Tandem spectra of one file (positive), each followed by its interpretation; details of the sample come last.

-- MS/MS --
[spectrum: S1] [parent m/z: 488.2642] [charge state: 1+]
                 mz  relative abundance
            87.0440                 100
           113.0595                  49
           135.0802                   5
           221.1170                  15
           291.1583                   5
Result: C27H38NO7+; most likely C27H34O7 as [M+NH4]+. No structure assigned. Likely class: Benzene and substituted derivatives. Confidence 0.99. Retention time: 5.6 min.
Possible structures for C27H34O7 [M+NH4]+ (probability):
- C=C(C)C(=O)OCCOCCOc1ccc(C(C)(C)c2ccc(OCCOC(C)=O)cc2)cc1 (in silico): 23%
- not listed: 77%
Peak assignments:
- 87.0440 C4H7O2+
- 113.0595 C6H9O2+
- 135.0802 C9H11O+
- 221.1170 C13H17O3+
- 291.1583 C17H23O4+

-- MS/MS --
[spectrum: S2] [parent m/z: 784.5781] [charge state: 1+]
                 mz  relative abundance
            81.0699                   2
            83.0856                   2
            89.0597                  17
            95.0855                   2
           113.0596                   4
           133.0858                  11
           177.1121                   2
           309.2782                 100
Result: C40H82NO13+; most likely C40H78O13 as [M+NH4]+. No structure assigned. Confidence 0.98. Retention time: 6.7 min.
Possible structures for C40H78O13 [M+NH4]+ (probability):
- CCCCCCCCC=CCCCCCCCC(=O)OCCOCCOCCOCCOCCOCCOCCOCCOCCOCCOCCO (in silico): 20%
- not listed: 80%
Peak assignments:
- 89.0597 C4H9O2+
- 133.0858 C6H13O3+
- 309.2782 C20H37O2+

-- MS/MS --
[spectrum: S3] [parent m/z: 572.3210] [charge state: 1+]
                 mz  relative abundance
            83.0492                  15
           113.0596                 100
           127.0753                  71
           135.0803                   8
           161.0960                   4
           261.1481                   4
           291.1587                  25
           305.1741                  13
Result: C32H46NO8+; most likely C32H42O8 as [M+NH4]+. No structure assigned. Likely class: Benzene and substituted derivatives. Confidence 0.98. Retention time: 6.0 min.
Peak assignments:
- 83.0492 C5H7O+
- 113.0596 C6H9O2+
- 127.0753 C7H11O2+
- 135.0803 C9H11O+
- 161.0960 C11H13O+
- 291.1587 C17H23O4+
- 305.1741 C18H25O4+

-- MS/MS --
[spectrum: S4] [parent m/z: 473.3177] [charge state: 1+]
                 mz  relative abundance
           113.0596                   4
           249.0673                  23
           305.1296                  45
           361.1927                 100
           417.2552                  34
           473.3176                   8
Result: C29H46O3P+; most likely C29H45O3P as [M+H]+. No structure assigned. Confidence 0.92. Retention time: 7.3 min.
Possible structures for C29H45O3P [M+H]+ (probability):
- CC(C)(C)c1ccc(OP(C)(=O)Oc2ccc(C(C)(C)C)cc2C(C)(C)C)c(C(C)(C)C)c1: 25%
- bis(2,4-ditert-butylphenyl) methyl phosphite, COP(Oc1ccc(C(C)(C)C)cc1C(C)(C)C)Oc1ccc(C(C)(C)C)cc1C(C)(C)C: 14%
- Cc1cc(C(C)(C)C)c(OP(O)Oc2ccc(C(C)(C)C)cc2C(C)(C)C)c(C(C)(C)C)c1: 11%
- not listed: 50%
Peak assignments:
- 249.0673 C13H14O3P+
- 305.1296 C17H22O3P+
- 361.1927 C21H30O3P+
- 417.2552 C25H38O3P+
- 473.3176 C29H46O3P+ (precursor)

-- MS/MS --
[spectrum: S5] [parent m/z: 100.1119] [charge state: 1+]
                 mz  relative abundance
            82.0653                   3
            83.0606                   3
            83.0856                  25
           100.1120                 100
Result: The ion is C6H14N+. Confidence 1.00. Retention time: 7.5 min.
Peak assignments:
- 83.0856 C6H11+
- 100.1120 C6H14N+ (precursor)

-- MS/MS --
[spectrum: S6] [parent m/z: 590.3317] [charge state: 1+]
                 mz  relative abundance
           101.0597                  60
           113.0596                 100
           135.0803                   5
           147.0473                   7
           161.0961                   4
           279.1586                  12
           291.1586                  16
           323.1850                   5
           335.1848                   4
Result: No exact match. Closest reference: a known compound, C=C(C)C(=O)OCCOCCOCCOc1ccc(C(C)(C)c2ccc(OCCOCCOCCOC(=O)C(=C)C)cc2)cc1 ([M+NH4]+ 646.3586), shifted by -56.0262 (-C3H4O). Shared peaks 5, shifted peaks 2. That gives C32H44O9 ([M+NH4]+). Treat the relationship as a lead only. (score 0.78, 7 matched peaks). Retention time: 5.7 min.
Peak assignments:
- 101.0597 C5H9O2+
- 113.0596 C6H9O2+
- 135.0803 C9H11O+
- 161.0961 C11H13O+
- 279.1586 C16H23O4+
- 291.1586 C17H23O4+
- 323.1850 C18H27O5+
- 335.1848 C19H27O5+

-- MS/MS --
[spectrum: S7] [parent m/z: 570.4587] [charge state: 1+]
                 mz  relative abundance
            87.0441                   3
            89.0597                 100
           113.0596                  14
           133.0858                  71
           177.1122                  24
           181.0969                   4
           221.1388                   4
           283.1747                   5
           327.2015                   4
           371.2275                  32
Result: C29H64NO9+; most likely C29H60O9 as [M+NH4]+. No structure assigned. Confidence 0.95. Retention time: 6.0 min.
Possible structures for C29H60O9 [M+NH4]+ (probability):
- CCCCCCCCCCCC(C)OCCOCCOCCOCCOCCOCCOCCOCCO: 26%
- CCCCCCCCCCCCCOCCOCCOCCOCCOCCOCCOCCOCCO: 14%
- CCCCCCCCCCC(CC)OCCOCCOCCOCCOCCOCCOCCOCCO (in silico): 4%
- CCCCCCC(CCCCCC)OCCOCCOCCOCCOCCOCCOCCOCCO (in silico): 3%
- not listed: 53%
Peak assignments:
- 89.0597 C4H9O2+
- 113.0596 C6H9O2+
- 133.0858 C6H13O3+
- 177.1122 C8H17O4+
- 283.1747 C12H27O7+
- 327.2015 C14H31O8+
- 371.2275 C16H35O9+

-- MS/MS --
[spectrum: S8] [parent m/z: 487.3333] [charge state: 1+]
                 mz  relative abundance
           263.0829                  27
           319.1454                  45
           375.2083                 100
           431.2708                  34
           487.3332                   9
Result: C30H48O3P+; most likely C30H47O3P as [M+H]+. No structure assigned. Likely class: Benzene and substituted derivatives. Confidence 0.98. Retention time: 7.5 min.
Possible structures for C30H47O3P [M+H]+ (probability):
- CCP(=O)(Oc1ccc(C(C)(C)C)cc1C(C)(C)C)Oc1ccc(C(C)(C)C)cc1C(C)(C)C (in silico): 8%
- bis(2,4-ditert-butyl-6-methylphenyl) hydrogen phosphite, Cc1cc(C(C)(C)C)cc(C(C)(C)C)c1OP(O)Oc1c(C)cc(C(C)(C)C)cc1C(C)(C)C: 6%
- bis(2,4-ditert-butylphenyl) ethyl phosphite, CCOP(Oc1ccc(C(C)(C)C)cc1C(C)(C)C)Oc1ccc(C(C)(C)C)cc1C(C)(C)C: 4%
- bis(2,6-ditert-butyl-4-methylphenyl) hydrogen phosphite, Cc1cc(C(C)(C)C)c(OP(O)Oc2c(C(C)(C)C)cc(C)cc2C(C)(C)C)c(C(C)(C)C)c1: 4%
- not listed: 78%
Peak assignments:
- 263.0829 C14H16O3P+
- 319.1454 C18H24O3P+
- 375.2083 C22H32O3P+
- 431.2708 C26H40O3P+
- 487.3332 C30H48O3P+ (precursor)

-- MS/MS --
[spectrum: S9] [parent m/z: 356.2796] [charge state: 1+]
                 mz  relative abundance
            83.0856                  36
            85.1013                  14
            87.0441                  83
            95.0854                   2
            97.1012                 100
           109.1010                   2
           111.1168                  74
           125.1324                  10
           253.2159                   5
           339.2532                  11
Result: The ion is C20H38NO4+. Confidence 1.00. Retention time: 6.9 min.
Peak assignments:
- 83.0856 C6H11+
- 85.1013 C6H13+
- 87.0441 C4H7O2+
- 97.1012 C7H13+
- 111.1168 C8H15+
- 125.1324 C9H17+
- 253.2159 C16H29O2+
- 339.2532 C20H35O4+

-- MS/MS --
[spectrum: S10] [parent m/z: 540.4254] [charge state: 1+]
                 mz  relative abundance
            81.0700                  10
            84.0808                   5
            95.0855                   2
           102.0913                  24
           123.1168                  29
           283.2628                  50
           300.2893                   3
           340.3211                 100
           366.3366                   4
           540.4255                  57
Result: The ion is C31H58NO6+. Confidence 0.99. Retention time: 5.9 min.
Peak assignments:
- 81.0700 C6H9+
- 84.0808 C5H10N+
- 102.0913 C5H12NO+
- 123.1168 C9H15+
- 283.2628 C18H35O2+
- 340.3211 C21H42NO2+
- 540.4255 C31H58NO6+ (precursor)

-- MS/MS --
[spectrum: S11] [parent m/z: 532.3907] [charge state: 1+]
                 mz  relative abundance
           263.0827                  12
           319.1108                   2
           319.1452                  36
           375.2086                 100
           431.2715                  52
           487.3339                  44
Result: The ion is C32H55NO3P+. Likely class: Benzene and substituted derivatives. Confidence 0.98. Retention time: 7.5 min.
Peak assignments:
- 263.0827 C14H16O3P+
- 319.1452 C18H24O3P+
- 375.2086 C22H32O3P+
- 431.2715 C26H40O3P+
- 487.3339 C30H48O3P+

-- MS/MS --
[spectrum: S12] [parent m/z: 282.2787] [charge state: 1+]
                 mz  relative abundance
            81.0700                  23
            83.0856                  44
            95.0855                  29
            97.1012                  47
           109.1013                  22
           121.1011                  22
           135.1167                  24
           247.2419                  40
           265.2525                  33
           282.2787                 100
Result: Lipid FA 18:1 amide (C18H35NO, [M+H]+), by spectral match. Retention time: 6.3 min.
Peak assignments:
- 81.0700 C6H9+
- 83.0856 C6H11+
- 95.0855 C7H11+
- 97.1012 C7H13+
- 109.1013 C8H13+
- 121.1011 C9H13+
- 135.1167 C10H15+
- 247.2419 C18H31+
- 265.2525 C18H33O+
- 282.2787 C18H36NO+ (precursor)

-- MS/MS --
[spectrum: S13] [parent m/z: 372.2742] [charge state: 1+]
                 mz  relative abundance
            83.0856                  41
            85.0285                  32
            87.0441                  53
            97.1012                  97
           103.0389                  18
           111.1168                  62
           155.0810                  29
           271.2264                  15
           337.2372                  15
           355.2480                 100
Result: C20H38NO5+; most likely C20H34O5 as [M+NH4]+. No structure assigned. Confidence 0.95. Retention time: 6.4 min.
Peak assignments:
- 83.0856 C6H11+
- 85.0285 C4H5O2+
- 87.0441 C4H7O2+
- 97.1012 C7H13+
- 103.0389 C4H7O3+
- 111.1168 C8H15+
- 271.2264 C16H31O3+
- 337.2372 C20H33O4+
- 355.2480 C20H35O5+

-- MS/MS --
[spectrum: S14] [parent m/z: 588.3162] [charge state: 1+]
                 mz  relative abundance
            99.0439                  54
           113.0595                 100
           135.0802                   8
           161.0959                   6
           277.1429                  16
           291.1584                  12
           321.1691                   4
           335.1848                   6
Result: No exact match. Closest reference: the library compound, C=C(C)C(=O)OCCOCCOCCOc1ccc(C(C)(C)c2ccc(OCCOCCOCCOC(=O)C(=C)C)cc2)cc1 ([M+NH4]+ 646.3586), shifted by -58.0419 (-C3H6O). 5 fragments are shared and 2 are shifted. Ion C32H46NO9+, neutral C32H42O9. The scaffold is a hypothesis. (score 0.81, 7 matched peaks). Retention time: 5.7 min.
Peak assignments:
- 99.0439 C5H7O2+
- 113.0595 C6H9O2+
- 135.0802 C9H11O+
- 161.0959 C11H13O+
- 277.1429 C16H21O4+
- 291.1584 C17H23O4+
- 321.1691 C18H25O5+
- 335.1848 C19H27O5+

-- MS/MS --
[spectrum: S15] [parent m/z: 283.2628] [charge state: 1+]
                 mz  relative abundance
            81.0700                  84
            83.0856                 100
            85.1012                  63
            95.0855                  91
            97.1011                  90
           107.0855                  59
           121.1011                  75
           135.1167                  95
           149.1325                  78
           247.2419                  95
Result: The ion is C18H35O2+. Confidence 1.00. Retention time: 5.6 min.
Peak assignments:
- 81.0700 C6H9+
- 83.0856 C6H11+
- 85.1012 C6H13+
- 95.0855 C7H11+
- 97.1011 C7H13+
- 107.0855 C8H11+
- 121.1011 C9H13+
- 135.1167 C10H15+
- 149.1325 C11H17+
- 247.2419 C18H31+

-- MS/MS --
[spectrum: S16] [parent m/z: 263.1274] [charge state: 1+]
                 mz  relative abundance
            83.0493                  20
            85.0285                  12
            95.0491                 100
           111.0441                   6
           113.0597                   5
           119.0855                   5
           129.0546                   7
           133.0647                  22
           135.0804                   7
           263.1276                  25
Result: The ion is C15H19O4+. Confidence 1.00. Retention time: 5.5 min.
Peak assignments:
- 83.0493 C5H7O+
- 85.0285 C4H5O2+
- 95.0491 C6H7O+
- 111.0441 C6H7O2+
- 113.0597 C6H9O2+
- 119.0855 C9H11+
- 129.0546 C6H9O3+
- 133.0647 C9H9O+
- 135.0804 C9H11O+
- 263.1276 C15H19O4+ (precursor)

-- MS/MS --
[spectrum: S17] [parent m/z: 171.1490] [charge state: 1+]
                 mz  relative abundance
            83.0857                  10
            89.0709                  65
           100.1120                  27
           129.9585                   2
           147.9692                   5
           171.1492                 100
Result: C9H19N2O+; most likely C9H18N2O as [M+H]+. No structure assigned. Confidence 0.98. Retention time: 7.3 min.
Possible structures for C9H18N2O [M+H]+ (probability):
- 1-Cyclohexyl-3-ethylurea, CCNC(=O)NC1CCCCC1: 24%
- 2-amino-N-cyclohexylpropanamide, CC(N)C(=O)NC1CCCCC1: 7%
- not listed: 69%
Peak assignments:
- 83.0857 C6H11+
- 89.0709 C3H9N2O+
- 100.1120 C6H14N+
- 171.1492 C9H19N2O+ (precursor)

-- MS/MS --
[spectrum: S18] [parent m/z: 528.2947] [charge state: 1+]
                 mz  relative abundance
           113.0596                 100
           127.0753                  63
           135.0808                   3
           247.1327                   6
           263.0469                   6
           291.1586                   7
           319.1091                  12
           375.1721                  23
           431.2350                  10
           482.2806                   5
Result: C30H42NO7+; most likely C30H38O7 as [M+NH4]+. No structure assigned. Likely class: Benzene and substituted derivatives. Confidence 0.99. Retention time: 6.0 min.
Peak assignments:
- 113.0596 C6H9O2+
- 127.0753 C7H11O2+
- 247.1327 C15H19O3+
- 291.1586 C17H23O4+

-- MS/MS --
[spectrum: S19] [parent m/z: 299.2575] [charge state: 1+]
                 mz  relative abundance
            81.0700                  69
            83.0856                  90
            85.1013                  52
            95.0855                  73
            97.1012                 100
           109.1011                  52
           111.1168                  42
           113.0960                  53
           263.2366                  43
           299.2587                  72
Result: The ion is C18H35O3+. Confidence 1.00. Retention time: 5.7 min.
Peak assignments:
- 81.0700 C6H9+
- 83.0856 C6H11+
- 85.1013 C6H13+
- 95.0855 C7H11+
- 97.1012 C7H13+
- 109.1011 C8H13+
- 111.1168 C8H15+
- 113.0960 C7H13O+
- 263.2366 C18H31O+
- 299.2587 C18H35O3+ (precursor)

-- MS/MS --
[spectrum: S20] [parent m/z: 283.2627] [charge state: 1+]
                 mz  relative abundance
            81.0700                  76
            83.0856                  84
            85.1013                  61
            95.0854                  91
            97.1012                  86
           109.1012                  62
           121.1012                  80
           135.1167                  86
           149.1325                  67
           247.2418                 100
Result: The ion is C18H35O2+. Confidence 1.00. Retention time: 6.8 min.
Peak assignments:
- 81.0700 C6H9+
- 83.0856 C6H11+
- 85.1013 C6H13+
- 95.0854 C7H11+
- 97.1012 C7H13+
- 109.1012 C8H13+
- 121.1012 C9H13+
- 135.1167 C10H15+
- 149.1325 C11H17+
- 247.2418 C18H31+

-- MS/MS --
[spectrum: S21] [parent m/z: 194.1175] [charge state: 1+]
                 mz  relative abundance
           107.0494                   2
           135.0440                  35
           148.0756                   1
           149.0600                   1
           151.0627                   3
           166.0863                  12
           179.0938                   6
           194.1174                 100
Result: The ion is C11H16NO2+. Confidence 1.00. Retention time: 6.6 min.
Possible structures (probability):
- Ethyl 4-(dimethylamino)benzoate, CCOC(=O)c1ccc(N(C)C)cc1 as [M+H]+: 24%
- 2-ethoxy-4-[1-hydroxy-2-(methylamino)ethyl]phenol, CCOc1cc(C(O)CNC)ccc1O as [M+H-H2O]+: 7%
- not listed: 69%
Peak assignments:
- 107.0494 C7H7O+
- 135.0440 C8H7O2+
- 166.0863 C9H12NO2+
- 179.0938 C10H13NO2+•
- 194.1174 C11H16NO2+ (precursor)

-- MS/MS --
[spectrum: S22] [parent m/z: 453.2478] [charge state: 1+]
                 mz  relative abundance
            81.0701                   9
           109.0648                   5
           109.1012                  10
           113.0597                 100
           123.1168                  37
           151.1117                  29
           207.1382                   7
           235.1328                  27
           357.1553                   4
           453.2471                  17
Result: The ion is C24H37O8+. Confidence 0.95. Retention time: 5.6 min.
Peak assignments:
- 81.0701 C6H9+
- 109.0648 C7H9O+
- 109.1012 C8H13+
- 113.0597 C6H9O2+
- 123.1168 C9H15+
- 151.1117 C10H15O+
- 207.1382 C13H19O2+
- 235.1328 C14H19O3+
- 357.1553 C17H25O8+
- 453.2471 C24H37O8+ (precursor)

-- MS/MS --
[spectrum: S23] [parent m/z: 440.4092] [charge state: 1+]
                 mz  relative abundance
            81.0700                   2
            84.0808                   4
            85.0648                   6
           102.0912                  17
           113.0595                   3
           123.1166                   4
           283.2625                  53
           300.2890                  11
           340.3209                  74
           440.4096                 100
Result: C27H54NO3+; most likely C27H53NO3 as [M+H]+. No structure assigned. Likely class: Fatty Acyls. Confidence 0.97. Retention time: 5.8 min.
Possible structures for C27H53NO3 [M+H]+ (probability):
- CCCCCCCCCCCCCCCC(=O)OCCN1C(C)(C)CC(O)CC1(C)C (in silico): 20%
- not listed: 80%
Peak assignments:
- 84.0808 C5H10N+
- 85.0648 C5H9O+
- 102.0912 C5H12NO+
- 113.0595 C6H9O2+
- 123.1166 C9H15+
- 283.2625 C18H35O2+
- 300.2890 C18H38NO2+
- 340.3209 C21H42NO2+
- 440.4096 C27H54NO3+ (precursor)

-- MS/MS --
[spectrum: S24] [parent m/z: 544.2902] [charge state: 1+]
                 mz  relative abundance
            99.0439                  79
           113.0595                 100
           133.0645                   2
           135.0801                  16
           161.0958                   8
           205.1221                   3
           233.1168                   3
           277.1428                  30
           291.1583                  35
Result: C30H42NO8+; most likely C30H38O8 as [M+NH4]+. No structure assigned. Likely class: Benzene and substituted derivatives. Confidence 0.98. Retention time: 5.7 min.
Possible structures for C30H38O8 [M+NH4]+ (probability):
- C=CC(=O)OCCOCCOc1ccc(C(C)(C)c2ccc(OCCOCCOC(=O)C(=C)C)cc2)cc1 (in silico): 14%
- C=CC(=O)OCCCOCCOc1ccc(C(C)(C)c2ccc(OCCOCCOC(=O)C=C)cc2)cc1 (in silico): 4%
- not listed: 82%
Peak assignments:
- 99.0439 C5H7O2+
- 113.0595 C6H9O2+
- 135.0801 C9H11O+
- 161.0958 C11H13O+
- 277.1428 C16H21O4+
- 291.1583 C17H23O4+

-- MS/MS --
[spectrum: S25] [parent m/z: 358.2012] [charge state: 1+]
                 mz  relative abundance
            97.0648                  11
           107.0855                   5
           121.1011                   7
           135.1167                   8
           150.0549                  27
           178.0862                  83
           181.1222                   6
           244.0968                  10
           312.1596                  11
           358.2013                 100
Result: The ion is C21H28NO4+. Confidence 1.00. Retention time: 5.5 min.
Peak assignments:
- 97.0648 C6H9O+
- 107.0855 C8H11+
- 121.1011 C9H13+
- 135.1167 C10H15+
- 150.0549 C8H8NO2+
- 178.0862 C10H12NO2+
- 181.1222 C11H17O2+
- 244.0968 C14H14NO3+
- 312.1596 C19H22NO3+
- 358.2013 C21H28NO4+ (precursor)

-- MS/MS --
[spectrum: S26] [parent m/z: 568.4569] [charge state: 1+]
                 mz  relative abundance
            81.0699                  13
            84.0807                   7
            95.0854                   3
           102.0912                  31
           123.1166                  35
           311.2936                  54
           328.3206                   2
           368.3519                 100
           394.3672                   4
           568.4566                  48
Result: The ion is C33H62NO6+. Likely class: Fatty Acyls. Confidence 0.99. Retention time: 6.4 min.
Peak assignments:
- 81.0699 C6H9+
- 84.0807 C5H10N+
- 102.0912 C5H12NO+
- 123.1166 C9H15+
- 311.2936 C20H39O2+
- 368.3519 C23H46NO2+
- 394.3672 C25H48NO2+
- 568.4566 C33H62NO6+ (precursor)

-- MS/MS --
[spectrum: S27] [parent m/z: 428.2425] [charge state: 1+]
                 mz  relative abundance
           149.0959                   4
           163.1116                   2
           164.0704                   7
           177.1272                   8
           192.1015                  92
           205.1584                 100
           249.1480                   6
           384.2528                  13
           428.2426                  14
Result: The ion is C25H34NO5+. Confidence 0.98. Retention time: 5.6 min.
Peak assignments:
- 164.0704 C9H10NO2+
- 177.1272 C12H17O+
- 192.1015 C11H14NO2+
- 205.1584 C14H21O+
- 249.1480 C15H21O3+
- 384.2528 C24H34NO3+
- 428.2426 C25H34NO5+ (precursor)

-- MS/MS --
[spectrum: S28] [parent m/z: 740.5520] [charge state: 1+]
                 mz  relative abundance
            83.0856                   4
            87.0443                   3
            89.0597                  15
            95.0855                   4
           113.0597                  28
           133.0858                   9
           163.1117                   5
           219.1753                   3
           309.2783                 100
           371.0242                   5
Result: C38H78NO12+; most likely C38H74O12 as [M+NH4]+. No structure assigned. Likely class: Fatty Acyls. Confidence 0.96. Retention time: 6.7 min.
Possible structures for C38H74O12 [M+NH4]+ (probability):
- CCCCCCCCC=CCCCCCCCC(=O)OCCOCCOCCOCCOCCOCCOCCOCCOCCOCCO (in silico): 22%
- not listed: 78%
Peak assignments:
- 83.0856 C6H11+
- 89.0597 C4H9O2+
- 113.0597 C6H9O2+
- 133.0858 C6H13O3+
- 163.1117 C11H15O+
- 309.2783 C20H37O2+

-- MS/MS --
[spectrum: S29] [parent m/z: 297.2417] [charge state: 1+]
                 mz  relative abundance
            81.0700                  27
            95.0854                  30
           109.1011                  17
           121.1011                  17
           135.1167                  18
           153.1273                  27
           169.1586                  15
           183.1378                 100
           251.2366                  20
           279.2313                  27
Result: C18H33O3+; most likely C18H32O3 as [M+H]+. No structure assigned. Confidence 0.81. Retention time: 5.6 min.
Peak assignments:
- 81.0700 C6H9+
- 95.0854 C7H11+
- 109.1011 C8H13+
- 121.1011 C9H13+
- 135.1167 C10H15+
- 153.1273 C10H17O+
- 169.1586 C11H21O+
- 183.1378 C11H19O2+
- 251.2366 C17H31O+
- 279.2313 C18H31O2+

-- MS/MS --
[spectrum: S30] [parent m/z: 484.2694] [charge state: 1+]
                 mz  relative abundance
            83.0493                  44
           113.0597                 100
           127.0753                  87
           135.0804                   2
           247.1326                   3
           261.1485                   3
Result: C28H38NO6+; most likely C28H34O6 as [M+NH4]+. No structure assigned. Likely class: Benzene and substituted derivatives. Confidence 0.99. Retention time: 6.1 min.
Possible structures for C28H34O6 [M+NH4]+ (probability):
- C=C(C)C(=O)OCCOc1ccc(C(C)(C)c2ccc(OCCOC(=O)C(C)=CC)cc2)cc1 (in silico): 19%
- not listed: 81%
Peak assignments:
- 83.0493 C5H7O+
- 113.0597 C6H9O2+
- 127.0753 C7H11O2+

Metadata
Sample origin: Homo sapiens
Acquired on: Q Exactive
This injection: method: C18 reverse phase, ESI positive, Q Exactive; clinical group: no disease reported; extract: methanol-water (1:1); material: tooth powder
Dataset: phase2 1000 teeth
Tags: Teeth, Stains
